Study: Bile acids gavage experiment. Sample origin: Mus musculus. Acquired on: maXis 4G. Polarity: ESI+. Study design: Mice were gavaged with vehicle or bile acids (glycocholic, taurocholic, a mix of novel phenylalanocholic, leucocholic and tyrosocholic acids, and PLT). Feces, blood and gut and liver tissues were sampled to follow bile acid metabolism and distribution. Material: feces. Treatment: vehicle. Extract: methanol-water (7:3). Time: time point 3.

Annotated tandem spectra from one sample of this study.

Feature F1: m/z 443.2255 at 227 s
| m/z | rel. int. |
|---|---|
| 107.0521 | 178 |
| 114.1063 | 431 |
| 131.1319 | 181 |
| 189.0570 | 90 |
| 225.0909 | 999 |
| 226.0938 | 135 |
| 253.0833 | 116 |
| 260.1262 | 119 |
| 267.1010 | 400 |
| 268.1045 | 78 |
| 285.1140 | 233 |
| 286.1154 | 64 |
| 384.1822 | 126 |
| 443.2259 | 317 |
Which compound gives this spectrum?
Ion C23H31N4O5+, likely [M+H]+ of C23H30N4O5; structure open.
Peaks:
  189.0570 C11H9O3+
  253.0833 C11H13N2O5+
  260.1262 C10H18N3O5+
  267.1010 C15H13N3O2+•
  285.1140 C17H17O4+
  384.1822 C22H26NO5+ (CH5N3 lost)

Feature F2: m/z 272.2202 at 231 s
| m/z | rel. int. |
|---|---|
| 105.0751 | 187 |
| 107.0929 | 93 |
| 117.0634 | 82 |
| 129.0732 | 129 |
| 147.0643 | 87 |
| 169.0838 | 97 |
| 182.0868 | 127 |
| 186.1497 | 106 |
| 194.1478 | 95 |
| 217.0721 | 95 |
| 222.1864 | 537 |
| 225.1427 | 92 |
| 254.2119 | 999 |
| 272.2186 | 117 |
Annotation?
The ion is C15H30NO3+.
Peaks:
  186.1497 C10H20NO2+ (C5H10O lost)
  222.1864 C14H24NO+ (CH6O2 lost)
  254.2119 C15H28NO2+ (H2O lost)

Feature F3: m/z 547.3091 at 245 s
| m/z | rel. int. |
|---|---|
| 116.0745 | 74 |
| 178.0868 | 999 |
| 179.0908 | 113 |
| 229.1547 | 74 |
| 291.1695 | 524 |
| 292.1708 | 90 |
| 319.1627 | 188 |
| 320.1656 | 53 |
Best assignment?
Ion C28H43N4O7+, likely [M+H]+ of C28H42N4O7; structure open.
Peaks:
  178.0868 C10H12NO2+
  229.1547 C11H21N2O3+
  319.1627 C12H23N4O6+

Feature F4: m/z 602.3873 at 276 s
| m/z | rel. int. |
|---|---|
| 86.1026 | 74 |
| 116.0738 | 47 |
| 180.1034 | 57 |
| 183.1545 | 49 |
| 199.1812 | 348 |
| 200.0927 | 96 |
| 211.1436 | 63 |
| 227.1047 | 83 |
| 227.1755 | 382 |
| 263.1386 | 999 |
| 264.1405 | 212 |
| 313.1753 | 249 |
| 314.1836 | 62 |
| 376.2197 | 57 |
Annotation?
Ion C32H52N5O6+, likely [M+H]+ of C32H51N5O6; structure open.
Peaks:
  180.1034 C10H14NO2+
  199.1812 C11H23N2O+
  200.0927 C9H14NO4+
  227.1047 C10H15N2O4+
  313.1753 C13H23N5O4+•
  314.1836 C13H24N5O4+
  376.2197 C15H30N5O6+

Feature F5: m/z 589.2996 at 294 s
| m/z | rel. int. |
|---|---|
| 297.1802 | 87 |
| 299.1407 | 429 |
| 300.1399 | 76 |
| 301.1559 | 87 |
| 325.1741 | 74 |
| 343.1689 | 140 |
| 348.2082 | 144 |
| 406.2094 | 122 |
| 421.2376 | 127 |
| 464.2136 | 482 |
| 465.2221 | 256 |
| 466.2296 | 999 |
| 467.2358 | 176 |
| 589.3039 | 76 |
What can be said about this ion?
Ion C33H41N4O6+, likely [M+H]+ of C33H40N4O6; structure open.
Possible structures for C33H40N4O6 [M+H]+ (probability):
  CC=C1C(=CC2=NC(=Cc3[nH]c(CC4NC(=O)C(CC)=C4C)c(C)c3CCC(=O)O)C(CCC(=O)O)=C2C)NC(=O)C1C (in silico) (0.12)
  not listed (0.88)
Peaks:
  297.1802 C10H25N4O6+
  299.1407 C17H19N2O3+
  300.1399 C21H18NO+
  301.1559 C17H21N2O3+
  343.1689 C19H23N2O4+
  348.2082 C22H26N3O+
  464.2136 C30H28N2O3+•
  465.2221 C30H29N2O3+
  466.2296 C30H30N2O3+•
  589.3039 C33H41N4O6+ (precursor)

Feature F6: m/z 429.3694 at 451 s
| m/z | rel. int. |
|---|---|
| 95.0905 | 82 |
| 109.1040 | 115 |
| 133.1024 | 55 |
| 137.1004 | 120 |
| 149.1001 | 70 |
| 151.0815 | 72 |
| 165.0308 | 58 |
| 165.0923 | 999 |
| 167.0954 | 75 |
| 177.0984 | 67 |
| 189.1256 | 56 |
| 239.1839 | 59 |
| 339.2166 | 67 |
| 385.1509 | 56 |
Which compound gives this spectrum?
The ion is C29H49O2+.
Peaks:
  133.1024 C10H13+
  165.0923 C10H13O2+
